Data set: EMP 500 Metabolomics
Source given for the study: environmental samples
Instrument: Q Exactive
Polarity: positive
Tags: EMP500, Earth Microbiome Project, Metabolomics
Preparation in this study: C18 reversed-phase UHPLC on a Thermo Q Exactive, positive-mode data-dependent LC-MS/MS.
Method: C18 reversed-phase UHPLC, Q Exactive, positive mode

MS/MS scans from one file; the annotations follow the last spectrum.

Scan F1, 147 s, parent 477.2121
- moz 279.138 | h 1.000 | ion C19H19O2+
- moz 297.148 | h 0.872 | ion C19H21O3+
- moz 237.091 | h 0.376 | ion C16H13O2+
- moz 223.076 | h 0.303 | ion C15H11O2+
- moz 99.080 | h 0.235 | ion C6H11O+
- moz 211.075 | h 0.226 | ion C14H11O2+
- moz 251.107 | h 0.172 | ion C17H15O2+
- moz 85.029 | h 0.164 | ion C4H5O2+
- moz 89.060 | h 0.155 | ion C4H9O2+
- moz 261.127 | h 0.145 | ion C19H17O+
- moz 199.075 | h 0.104 | ion C13H11O2+
- moz 133.086 | h 0.094 | ion C6H13O3+
- moz 213.091 | h 0.092 | ion C14H13O2+
- moz 280.141 | h 0.092
Scan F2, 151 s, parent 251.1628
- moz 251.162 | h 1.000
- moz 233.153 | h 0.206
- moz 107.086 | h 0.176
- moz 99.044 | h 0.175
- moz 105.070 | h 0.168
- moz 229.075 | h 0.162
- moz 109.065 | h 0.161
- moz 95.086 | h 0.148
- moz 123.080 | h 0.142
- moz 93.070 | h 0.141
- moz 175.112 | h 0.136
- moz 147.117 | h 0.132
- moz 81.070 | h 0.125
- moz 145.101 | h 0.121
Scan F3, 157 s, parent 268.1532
- moz 180.138 | h 1.000 | ion C11H18NO+ (loss of C3H4O3)
- moz 222.149 | h 0.519 | ion C13H20NO2+ (loss of CH2O2)
- moz 250.144 | h 0.183 | ion C14H20NO3+ (loss of H2O)
- moz 73.029 | h 0.121 | ion C3H5O2+
- moz 89.060 | h 0.096
- moz 268.154 | h 0.091 | ion C14H22NO4+ (precursor)
- moz 245.070 | h 0.078
- moz 154.123 | h 0.058 | ion C9H16NO+
- moz 151.075 | h 0.058 | ion C9H11O2+
- moz 133.086 | h 0.052
- moz 95.086 | h 0.049 | ion C7H11+
- moz 181.142 | h 0.049
- moz 152.083 | h 0.048
- moz 99.044 | h 0.046 | ion C5H7O2+
Scan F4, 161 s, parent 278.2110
- moz 278.211 | h 1.000 | ion C17H28NO2+ (precursor)
- moz 154.123 | h 0.131 | ion C9H16NO+
- moz 107.086 | h 0.127 | ion C8H11+
- moz 95.086 | h 0.061 | ion C7H11+
- moz 152.107 | h 0.050 | ion C9H14NO+
- moz 170.118 | h 0.040 | ion C9H16NO2+
- moz 109.101 | h 0.034 | ion C8H13+
- moz 125.096 | h 0.031 | ion C8H13O+
- moz 260.201 | h 0.031 | ion C17H26NO+ (loss of H2O)
- moz 124.112 | h 0.028 | ion C8H14N+
- moz 93.070 | h 0.026 | ion C7H9+
- moz 81.070 | h 0.021 | ion C6H9+
- moz 119.086 | h 0.020 | ion C9H11+
- moz 105.070 | h 0.018 | ion C8H9+
Scan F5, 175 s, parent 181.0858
- moz 135.080 | h 1.000 | ion C9H11O+ (loss of CH2O2)
- moz 99.044 | h 0.428 | ion C5H7O2+ (loss of C5H6O)
- moz 163.075 | h 0.428 | ion C10H11O2+ (loss of H2O)
- moz 181.086 | h 0.317 | ion C10H13O3+ (precursor)
- moz 121.065 | h 0.244 | ion C8H9O+ (loss of C2H4O2)
- moz 107.086 | h 0.157 | ion C8H11+ (loss of C2H2O3)
- moz 93.070 | h 0.103
- moz 107.049 | h 0.083
- moz 95.049 | h 0.061
- moz 79.054 | h 0.060
- moz 117.070 | h 0.058
- moz 121.101 | h 0.054
- moz 71.049 | h 0.052 | ion C4H7O+
- moz 136.084 | h 0.038
Scan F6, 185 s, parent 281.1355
- moz 281.136 | h 1.000 | ion C13H22NaO5+ (precursor)
- moz 87.044 | h 0.177 | ion C4H7O2+
- moz 95.086 | h 0.176 | ion C7H11+
- moz 123.080 | h 0.174 | ion C8H11O+
- moz 263.163 | h 0.168
- moz 81.070 | h 0.165 | ion C6H9+
- moz 93.070 | h 0.153 | ion C7H9+
- moz 107.086 | h 0.149 | ion C8H11+
- moz 125.096 | h 0.142 | ion C8H13O+
- moz 119.086 | h 0.140 | ion C9H11+
- moz 71.049 | h 0.134 | ion C4H7O+
- moz 111.081 | h 0.124 | ion C7H11O+
- moz 149.060 | h 0.122 | ion C9H9O2+
- moz 135.080 | h 0.117 | ion C9H11O+
Scan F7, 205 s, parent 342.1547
- moz 149.060 | h 1.000 | ion C9H9O2+
- moz 87.044 | h 0.569 | ion C4H7O2+
- moz 105.033 | h 0.221 | ion C7H5O+
- moz 95.085 | h 0.209 | ion C7H11+
- moz 107.086 | h 0.202 | ion C8H11+
- moz 159.066 | h 0.175 | ion C7H11O4+
- moz 81.070 | h 0.158 | ion C6H9+
- moz 99.044 | h 0.158 | ion C5H7O2+
- moz 93.070 | h 0.145 | ion C7H9+
- moz 153.091 | h 0.137 | ion C9H13O2+
- moz 125.096 | h 0.134 | ion C8H13O+
- moz 139.075 | h 0.128 | ion C8H11O2+
- moz 109.101 | h 0.125 | ion C8H13+
- moz 131.070 | h 0.125 | ion C6H11O3+
Scan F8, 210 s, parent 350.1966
- moz 286.180 | h 1.000 | ion C18H24NO2+ (loss of CH2O2 + H2O)
- moz 180.102 | h 0.995 | ion C10H14NO2+
- moz 350.196 | h 0.561 | ion C19H28NO5+ (precursor)
- moz 218.081 | h 0.552 | ion C12H12NO3+
- moz 188.107 | h 0.503 | ion C12H14NO+
- moz 332.186 | h 0.460 | ion C19H26NO4+ (loss of H2O)
- moz 99.080 | h 0.399 | ion C6H11O+
- moz 223.133 | h 0.335 | ion C13H19O3+
- moz 71.086 | h 0.311 | ion C5H11+
- moz 190.086 | h 0.270 | ion C11H12NO2+
- moz 268.169 | h 0.265 | ion C18H22NO+ (loss of CH6O4)
- moz 134.096 | h 0.230 | ion C9H12N+
- moz 314.174 | h 0.211 | ion C19H24NO3+ (loss of 2 H2O)
- moz 251.127 | h 0.198 | ion C14H19O4+ (loss of C5H9NO)
Scan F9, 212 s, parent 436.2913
- moz 217.144 | h 1.000 | ion C11H21O4+
- moz 125.096 | h 0.767 | ion C8H13O+
- moz 259.154 | h 0.637 | ion C13H23O5+
- moz 97.101 | h 0.465 | ion C7H13+
- moz 401.254 | h 0.438 | ion C21H37O7+ (loss of H2O + NH3)
- moz 203.128 | h 0.388 | ion C10H19O4+
- moz 107.086 | h 0.279 | ion C8H11+
- moz 189.112 | h 0.246 | ion C9H17O4+
- moz 83.086 | h 0.166 | ion C6H11+
- moz 55.055 | h 0.146 | ion C4H7+
- moz 153.091 | h 0.139 | ion C9H13O2+
- moz 135.080 | h 0.136 | ion C9H11O+
- moz 81.070 | h 0.134 | ion C6H9+
- moz 93.070 | h 0.126 | ion C7H9+
Scan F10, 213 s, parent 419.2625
- moz 125.096 | h 1.000 | ion C8H13O+
- moz 97.101 | h 0.684 | ion C7H13+
- moz 217.144 | h 0.636 | ion C11H21O4+
- moz 203.128 | h 0.447 | ion C10H19O4+
- moz 259.153 | h 0.447 | ion C13H23O5+
- moz 107.086 | h 0.398 | ion C8H11+
- moz 401.255 | h 0.380 | ion C21H37O7+ (loss of H2O)
- moz 81.070 | h 0.285 | ion C6H9+
- moz 95.086 | h 0.269 | ion C7H11+
- moz 189.112 | h 0.261 | ion C9H17O4+
- moz 83.086 | h 0.246 | ion C6H11+
- moz 135.080 | h 0.243 | ion C9H11O+
- moz 93.070 | h 0.230 | ion C7H9+
- moz 55.055 | h 0.229 | ion C4H7+
Scan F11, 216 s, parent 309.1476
- moz 309.147 | h 1.000 | ion C20H21O3+ (precursor)
- moz 137.060 | h 0.781 | ion C8H9O2+
- moz 162.068 | h 0.697 | ion C10H10O2+•
- moz 133.065 | h 0.635 | ion C9H9O+
- moz 107.049 | h 0.607 | ion C7H7O+
- moz 235.075 | h 0.514 | ion C16H11O2+ (loss of C4H10O)
- moz 161.060 | h 0.457 | ion C10H9O2+
- moz 277.216 | h 0.368
- moz 99.080 | h 0.323 | ion C6H11O+
- moz 71.086 | h 0.294 | ion C5H11+
- moz 107.086 | h 0.279 | ion C8H11+
- moz 93.070 | h 0.278 | ion C7H9+
- moz 105.070 | h 0.274 | ion C8H9+
- moz 267.101 | h 0.268 | ion C17H15O3+ (loss of C3H6)
Scan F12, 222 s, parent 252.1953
- moz 154.123 | h 1.000 | ion C9H16NO+ (loss of C6H10O)
- moz 252.195 | h 0.507 | ion C15H26NO2+ (precursor)
- moz 81.070 | h 0.225 | ion C6H9+
- moz 99.080 | h 0.183 | ion C6H11O+
- moz 95.086 | h 0.080 | ion C7H11+
- moz 109.028 | h 0.079 | ion C6H5O2+
- moz 194.154 | h 0.065 | ion C12H20NO+ (loss of C3H6O)
- moz 93.070 | h 0.061 | ion C7H9+
- moz 109.101 | h 0.050 | ion C8H13+
- moz 109.065 | h 0.047 | ion C7H9O+
- moz 107.086 | h 0.047 | ion C8H11+
- moz 71.086 | h 0.044 | ion C5H11+
- moz 133.101 | h 0.043 | ion C10H13+
- moz 69.070 | h 0.042 | ion C5H9+
Scan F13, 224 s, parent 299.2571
- moz 97.101 | h 1.000 | ion C7H13+
- moz 69.070 | h 0.940 | ion C5H9+
- moz 83.086 | h 0.909 | ion C6H11+
- moz 95.086 | h 0.650 | ion C7H11+
- moz 89.060 | h 0.573
- moz 87.044 | h 0.560
- moz 81.070 | h 0.535 | ion C6H9+
- moz 71.086 | h 0.531 | ion C5H11+
- moz 111.117 | h 0.459 | ion C8H15+
- moz 99.080 | h 0.450 | ion C6H11O+
- moz 109.101 | h 0.439 | ion C8H13+
- moz 245.226 | h 0.416 | ion C18H29+ (loss of 3 H2O)
- moz 235.169 | h 0.342
- moz 133.086 | h 0.340
Scan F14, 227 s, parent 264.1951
- moz 154.123 | h 1.000 | ion C9H16NO+
- moz 93.070 | h 0.351 | ion C7H9+
- moz 264.195 | h 0.216 | ion C16H26NO2+ (precursor)
- moz 111.081 | h 0.188 | ion C7H11O+
- moz 166.123 | h 0.140 | ion C10H16NO+ (loss of C6H10O)
- moz 246.185 | h 0.119 | ion C16H24NO+ (loss of H2O)
- moz 87.044 | h 0.086 | ion C4H7O2+
- moz 95.086 | h 0.069 | ion C7H11+
- moz 81.070 | h 0.062 | ion C6H9+
- moz 155.126 | h 0.044
- moz 91.054 | h 0.043 | ion C7H7+
- moz 109.101 | h 0.041 | ion C8H13+
- moz 95.049 | h 0.040 | ion C6H7O+
- moz 121.101 | h 0.039
Scan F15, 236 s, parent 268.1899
- moz 73.029 | h 1.000 | ion C3H5O2+
- moz 89.060 | h 0.790
- moz 154.123 | h 0.442 | ion C9H16NO+
- moz 268.190 | h 0.434 | ion C15H26NO3+ (precursor)
- moz 133.086 | h 0.348
- moz 95.085 | h 0.218 | ion C7H11+
- moz 81.070 | h 0.197 | ion C6H9+
- moz 107.085 | h 0.160 | ion C8H11+
- moz 121.101 | h 0.134 | ion C9H13+
- moz 93.070 | h 0.132 | ion C7H9+
- moz 195.123 | h 0.129
- moz 71.086 | h 0.128 | ion C5H11+
- moz 109.101 | h 0.126 | ion C8H13+
- moz 69.070 | h 0.120 | ion C5H9+
Scan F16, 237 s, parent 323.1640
- moz 176.083 | h 1.000 | ion C11H12O2+•
- moz 323.162 | h 0.728 | ion C21H23O3+ (precursor)
- moz 151.075 | h 0.640 | ion C9H11O2+
- moz 133.065 | h 0.613 | ion C9H9O+
- moz 107.049 | h 0.482 | ion C7H7O+
- moz 177.091 | h 0.363 | ion C11H13O2+
- moz 81.070 | h 0.284 | ion C6H9+
- moz 107.086 | h 0.241 | ion C8H11+
- moz 185.096 | h 0.237 | ion C13H13O+
- moz 161.060 | h 0.227 | ion C10H9O2+
- moz 95.085 | h 0.223 | ion C7H11+
- moz 147.080 | h 0.222 | ion C10H11O+
- moz 153.091 | h 0.205 | ion C9H13O2+
- moz 169.085 | h 0.191 | ion C9H13O3+
Scan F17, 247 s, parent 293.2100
- moz 293.211 | h 1.000 | ion C16H30NaO3+ (precursor)
- moz 151.112 | h 0.576 | ion C10H15O+
- moz 81.070 | h 0.514 | ion C6H9+
- moz 95.085 | h 0.455 | ion C7H11+
- moz 95.049 | h 0.353 | ion C6H7O+
- moz 71.086 | h 0.326 | ion C5H11+
- moz 109.101 | h 0.314 | ion C8H13+
- moz 149.060 | h 0.301
- moz 99.080 | h 0.283 | ion C6H11O+
- moz 67.055 | h 0.280 | ion C5H7+
- moz 107.086 | h 0.273 | ion C8H11+
- moz 195.138 | h 0.242 | ion C12H19O2+ (loss of C4H11NaO)
- moz 275.201 | h 0.235
- moz 123.080 | h 0.219 | ion C8H11O+
Scan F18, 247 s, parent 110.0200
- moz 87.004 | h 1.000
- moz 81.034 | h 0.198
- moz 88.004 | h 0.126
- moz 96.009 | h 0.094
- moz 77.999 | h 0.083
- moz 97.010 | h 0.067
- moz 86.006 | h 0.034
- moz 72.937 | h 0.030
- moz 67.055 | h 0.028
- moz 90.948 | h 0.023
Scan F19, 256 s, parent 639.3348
- moz 639.334 | h 1.000 | ion C31H52NaO12+ (precursor)
- moz 125.096 | h 0.516 | ion C8H13O+
- moz 225.110 | h 0.464 | ion C10H18NaO4+
- moz 211.094 | h 0.362 | ion C9H16NaO4+
- moz 107.085 | h 0.311 | ion C8H11+
- moz 451.229 | h 0.285 | ion C22H36NaO8+
- moz 95.085 | h 0.253 | ion C7H11+
- moz 97.101 | h 0.252 | ion C7H13+
- moz 227.127 | h 0.221 | ion C12H19O4+
- moz 109.101 | h 0.192 | ion C8H13+
- moz 81.070 | h 0.191 | ion C6H9+
- moz 437.214 | h 0.189 | ion C21H34NaO8+
- moz 189.112 | h 0.179 | ion C9H17O4+
- moz 123.080 | h 0.169 | ion C8H11O+
Scan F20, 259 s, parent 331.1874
- moz 149.060 | h 1.000 | ion C9H9O2+
- moz 331.187 | h 0.283 | ion C18H28NaO4+ (precursor)
- moz 263.237 | h 0.111
- moz 245.226 | h 0.101
- moz 69.070 | h 0.094 | ion C5H9+
- moz 95.085 | h 0.087 | ion C7H11+
- moz 81.070 | h 0.087 | ion C6H9+
- moz 83.086 | h 0.086 | ion C6H11+
- moz 97.101 | h 0.080 | ion C7H13+
- moz 105.033 | h 0.075 | ion C7H5O+
- moz 109.101 | h 0.064 | ion C8H13+
- moz 121.101 | h 0.055 | ion C9H13+
- moz 133.101 | h 0.046 | ion C10H13+
- moz 149.132 | h 0.046 | ion C11H17+
Scan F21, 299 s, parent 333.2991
- moz 89.060 | h 1.000
- moz 71.086 | h 0.752 | ion C5H11+
- moz 57.070 | h 0.752 | ion C4H9+
- moz 151.096 | h 0.493 | ion C6H15O4+
- moz 85.101 | h 0.459 | ion C6H13+
- moz 133.086 | h 0.165
- moz 107.070 | h 0.058 | ion C4H11O3+
- moz 149.060 | h 0.048
- moz 99.117 | h 0.032
- moz 150.063 | h 0.030
- moz 91.054 | h 0.029
- moz 69.070 | h 0.022
- moz 113.132 | h 0.021
- moz 90.063 | h 0.020
Scan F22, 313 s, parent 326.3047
- moz 89.060 | h 1.000
- moz 133.086 | h 0.536
- moz 73.029 | h 0.150 | ion C3H5O2+
- moz 177.112 | h 0.122
- moz 283.174 | h 0.105
- moz 87.044 | h 0.048 | ion C4H7O2+
- moz 80.948 | h 0.034
- moz 95.085 | h 0.025
Scan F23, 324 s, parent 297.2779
- moz 69.070 | h 1.000 | ion C5H9+
- moz 135.117 | h 0.874 | ion C10H15+
- moz 247.242 | h 0.858 | ion C18H31+ (loss of CH6O2)
- moz 121.101 | h 0.840 | ion C9H13+
- moz 83.086 | h 0.833 | ion C6H11+
- moz 95.085 | h 0.806 | ion C7H11+
- moz 97.101 | h 0.805 | ion C7H13+
- moz 81.070 | h 0.763 | ion C6H9+
- moz 57.070 | h 0.695 | ion C4H9+
- moz 149.132 | h 0.554 | ion C11H17+
- moz 265.252 | h 0.550 | ion C18H33O+ (loss of CH4O)
- moz 87.044 | h 0.544 | ion C4H7O2+
- moz 109.101 | h 0.479 | ion C8H13+
- moz 107.085 | h 0.469 | ion C8H11+
Scan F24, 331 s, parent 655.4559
- moz 137.132 | h 1.000 | ion C10H17+
- moz 95.085 | h 0.887 | ion C7H11+
- moz 155.143 | h 0.870 | ion C10H19O+
- moz 253.195 | h 0.638 | ion C19H25+
- moz 107.085 | h 0.633 | ion C8H11+
- moz 109.101 | h 0.565 | ion C8H13+
- moz 435.326 | h 0.531 | ion C30H43O2+
- moz 81.070 | h 0.524 | ion C6H9+
- moz 229.159 | h 0.521 | ion C16H21O+
- moz 121.101 | h 0.408 | ion C9H13+
- moz 69.070 | h 0.369 | ion C5H9+
- moz 453.337 | h 0.350 | ion C30H45O3+
- moz 83.086 | h 0.345 | ion C6H11+
- moz 281.190 | h 0.337 | ion C20H25O+
Scan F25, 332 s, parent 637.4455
- moz 637.446 | h 1.000 | ion C40H61O6+ (precursor)
- moz 107.085 | h 0.604 | ion C8H11+
- moz 109.101 | h 0.565 | ion C8H13+
- moz 95.086 | h 0.504 | ion C7H11+
- moz 435.326 | h 0.471 | ion C30H43O2+
- moz 81.070 | h 0.426 | ion C6H9+
- moz 105.070 | h 0.425 | ion C8H9+
- moz 119.085 | h 0.422 | ion C9H11+
- moz 121.101 | h 0.383 | ion C9H13+
- moz 133.101 | h 0.376 | ion C10H13+
- moz 229.159 | h 0.357 | ion C16H21O+
- moz 93.070 | h 0.307 | ion C7H9+
- moz 155.142 | h 0.303 | ion C10H19O+
- moz 137.132 | h 0.300 | ion C10H17+

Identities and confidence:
F1 (477.2121): Ion C25H33O9+, likely [M+H]+ of C25H32O9; structure open.
F2 (251.1628): Unknown.
F3 (268.1532): Ion C14H22NO4+, likely [M+H]+ of C14H21NO4; structure open. Likely class: Carboxylic acids and derivatives.
F4 (278.2110): Ion formula C17H28NO2+; adduct and structure open.
F5 (181.0858): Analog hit: Phloroglucinol | Oc1cc(O)cc(O)c1 | [M+H]+ | delta +54.0470 | +C4H6. 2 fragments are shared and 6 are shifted. Formula C10H12O3, [M+H]+. The formula is firmer than the structure.
F6 (281.1355): Ion formula C13H22NaO5+; adduct and structure open. This ion alone may not settle the call.
F7 (342.1547): Ion C16H24NO7+, likely [M+NH4]+ of C16H20O7; structure open. Likely class: Benzene and substituted derivatives.
F8 (350.1966): Ion C19H28NO5+, likely [M+H]+ of C19H27NO5; structure open.
F9 (436.2913): Ion C21H42NO8+, likely [M+NH4]+ of C21H38O8; structure open.
F10 (419.2625): Ion C21H39O8+, likely [M+H]+ of C21H38O8; structure open.
F11 (309.1476): Ion formula C20H21O3+; adduct and structure open.
F12 (252.1953): Ion formula C15H26NO2+; adduct and structure open.
F13 (299.2571): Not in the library, but it fragments like FA 18:2 offset by +18.0106 = +H2O. (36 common, 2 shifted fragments) Ion formula C18H35O3+. Most simply water added: a hydrated form, or a less dehydrated ion of the same compound, position undetermined. Treat the relationship as a lead only.
F14 (264.1951): Ion formula C16H26NO2+; adduct and structure open.
F15 (268.1899): Ion formula C15H26NO3+; adduct and structure open.
F16 (323.1640): Formula only (level 4): ion C21H23O3+; adduct uncertain.
F17 (293.2100): Ion formula C16H30NaO3+; adduct and structure open. This ion alone may not settle the call.
F18 (110.0200): Unassigned.
F19 (639.3348): Ion C31H52NaO12+, likely [M+Na]+ of C31H52O12; structure open. This ion alone may not settle the call.
F20 (331.1874): Ion formula C18H28NaO4+; adduct and structure open. This ion alone may not settle the call.
F21 (333.2991): Ion formula C19H41O4+; adduct and structure open.
F22 (326.3047): Ion formula C20H40NO2+; adduct and structure open.
F23 (297.2779): Ion formula C19H37O2+; adduct and structure open. Likely class: Fatty Acyls.
F24 (655.4559): Best ion formula, uncertain: C40H63O7+.
F25 (637.4455): Best ion formula, uncertain: C40H61O6+.
